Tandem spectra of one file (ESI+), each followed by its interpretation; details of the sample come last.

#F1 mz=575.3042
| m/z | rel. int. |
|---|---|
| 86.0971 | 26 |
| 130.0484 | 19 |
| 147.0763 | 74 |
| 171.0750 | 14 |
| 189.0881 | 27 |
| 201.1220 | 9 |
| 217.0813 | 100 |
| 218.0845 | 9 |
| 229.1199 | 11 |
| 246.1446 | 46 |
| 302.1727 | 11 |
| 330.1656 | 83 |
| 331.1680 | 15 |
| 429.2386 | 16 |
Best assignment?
C24H43N6O10+; most likely C24H42N6O10 as [M+H]+. No structure assigned. (p = 1.00). Elutes at 1.8 min.
Fragment ions: 86.0971 C5H12N+; 147.0763 C5H11N2O3+; 171.0750 C5H9N5O2+•; 217.0813 C6H11N5O4+•; 229.1199 C11H13N6+; 246.1446 C10H20N3O4+; 302.1727 C13H24N3O5+; 429.2386 C22H31N5O4+•

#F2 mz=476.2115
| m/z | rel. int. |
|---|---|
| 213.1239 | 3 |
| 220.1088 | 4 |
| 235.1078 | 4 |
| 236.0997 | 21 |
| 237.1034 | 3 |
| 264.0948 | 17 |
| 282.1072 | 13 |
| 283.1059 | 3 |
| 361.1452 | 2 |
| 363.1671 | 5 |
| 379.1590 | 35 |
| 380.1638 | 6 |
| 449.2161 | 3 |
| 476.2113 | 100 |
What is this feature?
C20H31N5NaO7+; most likely C20H31N5O7 as [M+Na]+. No structure assigned. Class: Polypeptides. (p = 0.96). Elutes at 1.8 min.
Fragment ions: 213.1239 C10H17N2O3+; 220.1088 C11H14N3O2+; 235.1078 C12H15N2O3+; 236.0997 C6H14N5O5+; 264.0948 C7H14N5O6+; 282.1072 C10H17N3NaO5+; 283.1059 C14H16N2NaO3+; 363.1671 C17H23N4O5+; 379.1590 C15H24N4NaO6+ loss of C5H7NO; 476.2113 C20H31N5NaO7+ precursor
Possible structures for C20H31N5O7 [M+Na]+ (probability): 0.11 NC(=O)CCC(NC(=O)C1CC(O)CN1)C(=O)N1CCCC1C(=O)N1CCCC1C(=O)O (in silico); 0.06 CC(=O)NC(C)C(=O)NC(CCC(N)=O)C(=O)N1CCCC1C(=O)N1CCCC1C(=O)O (in silico); 0.83 something else

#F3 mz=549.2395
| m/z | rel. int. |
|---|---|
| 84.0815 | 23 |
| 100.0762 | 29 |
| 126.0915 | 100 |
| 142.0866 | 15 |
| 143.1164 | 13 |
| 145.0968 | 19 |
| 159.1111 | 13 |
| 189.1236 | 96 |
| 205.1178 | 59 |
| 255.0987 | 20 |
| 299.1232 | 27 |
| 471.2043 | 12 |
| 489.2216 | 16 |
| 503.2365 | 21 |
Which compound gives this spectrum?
C22H37N4O12+; most likely C22H36N4O12 as [M+H]+. No structure assigned. (p = 0.95). Elutes at 2.5 min.
Fragment ions: 84.0815 C5H10N+; 100.0762 C5H10NO+; 126.0915 C7H12NO+; 142.0866 C7H12NO2+; 145.0968 C6H13N2O2+; 189.1236 C8H17N2O3+; 205.1178 C8H17N2O4+; 255.0987 C11H15N2O5+; 503.2365 C21H35N4O10+ loss of CH2O2
Possible structures for C22H36N4O12 [M+H]+ (probability): 0.16 CC(=O)NCCCCC(NC(=O)CC(O)(CC(=O)NC(CCCCN(O)C(C)=O)C(=O)O)C(=O)O)C(=O)O (in silico); 0.84 something else

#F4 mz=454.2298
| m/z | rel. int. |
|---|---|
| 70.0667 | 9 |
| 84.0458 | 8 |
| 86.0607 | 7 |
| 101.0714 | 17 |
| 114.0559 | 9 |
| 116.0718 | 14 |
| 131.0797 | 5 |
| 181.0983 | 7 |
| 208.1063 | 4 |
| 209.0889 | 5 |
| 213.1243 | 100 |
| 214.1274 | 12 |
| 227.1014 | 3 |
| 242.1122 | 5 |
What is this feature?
Ion formula C20H32N5O7+; adduct and structure open. (p = 0.98). Elutes at 1.8 min.
Fragment ions: 86.0607 C4H8NO+; 101.0714 C4H9N2O+; 114.0559 C5H8NO2+; 116.0718 C5H10NO2+; 181.0983 C9H13N2O2+; 209.0889 C5H13N4O5+; 213.1243 C10H17N2O3+

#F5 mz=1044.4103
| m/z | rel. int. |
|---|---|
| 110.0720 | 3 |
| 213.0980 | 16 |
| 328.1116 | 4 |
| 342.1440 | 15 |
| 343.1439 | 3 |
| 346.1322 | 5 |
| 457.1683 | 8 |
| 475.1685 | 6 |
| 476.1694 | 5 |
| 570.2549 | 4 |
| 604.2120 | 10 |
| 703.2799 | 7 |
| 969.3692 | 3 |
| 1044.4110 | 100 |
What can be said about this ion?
No annotation. Elutes at 2.2 min.

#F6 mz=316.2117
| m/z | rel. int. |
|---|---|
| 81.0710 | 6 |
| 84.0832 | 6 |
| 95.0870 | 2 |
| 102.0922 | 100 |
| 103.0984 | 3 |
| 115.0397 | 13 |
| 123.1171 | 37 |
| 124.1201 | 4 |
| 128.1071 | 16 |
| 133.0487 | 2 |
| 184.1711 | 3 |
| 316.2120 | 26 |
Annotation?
C16H30NO5+; most likely C16H29NO5 as [M+H]+. No structure assigned. (p = 0.91). Elutes at 2.6 min.
Fragment ions: 81.0710 C6H9+; 102.0922 C5H12NO+; 115.0397 C5H7O3+; 123.1171 C9H15+; 128.1071 C7H14NO+; 316.2120 C16H30NO5+ precursor
Possible structures for C16H29NO5 [M+H]+ (probability): 0.11 COC(=O)CCC(=O)OCCN1C(C)(C)CC(O)CC1(C)C; 0.03 CC1(C)CC(OC(=O)CCCC(=O)O)CC(C)(C)N1CCO (in silico); 0.03 COC(=O)CCC(=O)OC1CC(C)(C)N(CCO)C(C)(C)C1 (in silico); 0.83 something else

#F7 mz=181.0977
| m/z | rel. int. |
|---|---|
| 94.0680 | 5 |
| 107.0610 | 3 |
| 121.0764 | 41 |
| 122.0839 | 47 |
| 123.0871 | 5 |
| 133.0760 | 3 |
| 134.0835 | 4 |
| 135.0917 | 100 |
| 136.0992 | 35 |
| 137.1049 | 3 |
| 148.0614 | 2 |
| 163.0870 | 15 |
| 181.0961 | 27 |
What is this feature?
Ion formula C9H13N2O2+; adduct and structure open. (p = 0.99). Elutes at 2.3 min.
Fragment ions: 121.0764 C7H9N2+ loss of C2H4O2; 122.0839 C7H10N2+•; 135.0917 C8H11N2+ loss of CH2O2; 136.0992 C8H12N2+•; 163.0870 C9H11N2O+ loss of H2O; 181.0961 C9H13N2O2+ precursor

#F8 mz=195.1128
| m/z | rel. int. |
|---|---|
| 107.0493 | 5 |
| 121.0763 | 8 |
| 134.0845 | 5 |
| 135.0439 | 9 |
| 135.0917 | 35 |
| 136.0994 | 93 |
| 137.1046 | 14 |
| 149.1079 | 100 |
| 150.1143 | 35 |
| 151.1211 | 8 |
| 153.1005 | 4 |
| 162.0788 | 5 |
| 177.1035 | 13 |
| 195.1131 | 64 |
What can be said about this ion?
C10H15N2O2+; most likely C10H14N2O2 as [M+H]+. No structure assigned. Class: Diazines. (p = 0.99). Elutes at 2.5 min.
Fragment ions: 107.0493 C7H7O+ loss of C3H8N2O; 121.0763 C7H9N2+ loss of C3H6O2; 135.0439 C8H7O2+ loss of C2H8N2; 135.0917 C8H11N2+ loss of C2H4O2; 136.0994 C8H12N2+•; 149.1079 C9H13N2+ loss of CH2O2; 177.1035 C10H13N2O+ loss of H2O; 195.1131 C10H15N2O2+ precursor

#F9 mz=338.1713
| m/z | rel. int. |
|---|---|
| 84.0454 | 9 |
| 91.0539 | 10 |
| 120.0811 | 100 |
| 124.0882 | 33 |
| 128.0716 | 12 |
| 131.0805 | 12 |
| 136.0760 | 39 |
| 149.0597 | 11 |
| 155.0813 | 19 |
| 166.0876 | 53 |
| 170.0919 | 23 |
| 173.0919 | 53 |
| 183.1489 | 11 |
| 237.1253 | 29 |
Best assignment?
C16H24N3O5+; most likely C16H23N3O5 as [M+H]+. No structure assigned. (p = 0.96). Elutes at 2.2 min.
Fragment ions: 84.0454 C4H6NO+; 91.0539 C7H7+; 120.0811 C8H10N+; 128.0716 C6H10NO2+; 136.0760 C8H10NO+; 149.0597 C9H9O2+; 155.0813 C7H11N2O2+; 166.0876 C9H12NO2+; 170.0919 C7H12N3O2+; 173.0919 C7H13N2O3+; 183.1489 C10H19N2O+
Possible structures for C16H23N3O5 [M+H]+ (probability): 0.12 Thr-Ala-Phe, CC(NC(=O)C(N)C(C)O)C(=O)NC(Cc1ccccc1)C(=O)O; 0.88 something else

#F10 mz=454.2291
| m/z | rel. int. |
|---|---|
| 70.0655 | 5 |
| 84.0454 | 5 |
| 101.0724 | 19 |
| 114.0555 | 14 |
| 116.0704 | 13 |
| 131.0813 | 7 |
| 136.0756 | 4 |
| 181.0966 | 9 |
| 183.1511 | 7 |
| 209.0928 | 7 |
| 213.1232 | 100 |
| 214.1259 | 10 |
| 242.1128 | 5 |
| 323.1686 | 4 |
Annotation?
C20H32N5O7+; most likely C20H31N5O7 as [M+H]+. No structure assigned. (p = 0.95). Elutes at 1.8 min.
Fragment ions: 70.0655 C4H8N+; 84.0454 C4H6NO+; 114.0555 C5H8NO2+; 116.0704 C5H10NO2+; 131.0813 C5H11N2O2+; 209.0928 C10H13N2O3+; 213.1232 C10H17N2O3+
Possible structures for C20H31N5O7 [M+H]+ (probability): 0.22 CC(=O)NC(C)C(=O)NC(CCC(N)=O)C(=O)N1CCCC1C(=O)N1CCCC1C(=O)O (in silico); 0.78 something else

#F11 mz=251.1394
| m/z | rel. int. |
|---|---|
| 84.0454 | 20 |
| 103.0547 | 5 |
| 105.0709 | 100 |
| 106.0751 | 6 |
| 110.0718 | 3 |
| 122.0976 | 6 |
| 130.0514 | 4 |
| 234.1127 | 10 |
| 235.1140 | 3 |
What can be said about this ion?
C13H19N2O3+; most likely C13H18N2O3 as [M+H]+. No structure assigned. Class: Carboxylic acids and derivatives. (p = 0.96). Elutes at 2.1 min.
Fragment ions: 84.0454 C4H6NO+; 103.0547 C8H7+; 105.0709 C8H9+; 122.0976 C8H12N+; 234.1127 C13H16NO3+ loss of NH3
Possible structures for C13H18N2O3 [M+H]+ (probability): 0.23 2-amino-5-oxo-5-(2-phenylethylamino)pentanoic acid, NC(CCC(=O)NCCc1ccccc1)C(=O)O (in silico); 0.77 something else

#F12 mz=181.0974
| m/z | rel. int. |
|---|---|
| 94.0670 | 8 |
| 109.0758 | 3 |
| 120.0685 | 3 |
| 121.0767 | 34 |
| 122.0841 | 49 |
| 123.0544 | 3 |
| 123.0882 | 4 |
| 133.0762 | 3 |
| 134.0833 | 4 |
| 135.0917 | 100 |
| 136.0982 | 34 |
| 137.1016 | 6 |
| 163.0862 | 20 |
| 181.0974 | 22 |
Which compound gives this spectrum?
Ion formula C9H13N2O2+; adduct and structure open. (p = 0.99). Elutes at 2.2 min.
Fragment ions: 121.0767 C7H9N2+ loss of C2H4O2; 122.0841 C7H10N2+•; 135.0917 C8H11N2+ loss of CH2O2; 163.0862 C9H11N2O+ loss of H2O; 181.0974 C9H13N2O2+ precursor

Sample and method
Source given for the study: food metagenome
Acquired on: maXis
Extract: ethanol
Material: food and beverage
Method: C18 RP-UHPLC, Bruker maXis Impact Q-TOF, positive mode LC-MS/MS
Project: Global Foodomics dataset 3500
Keywords: food
Accession: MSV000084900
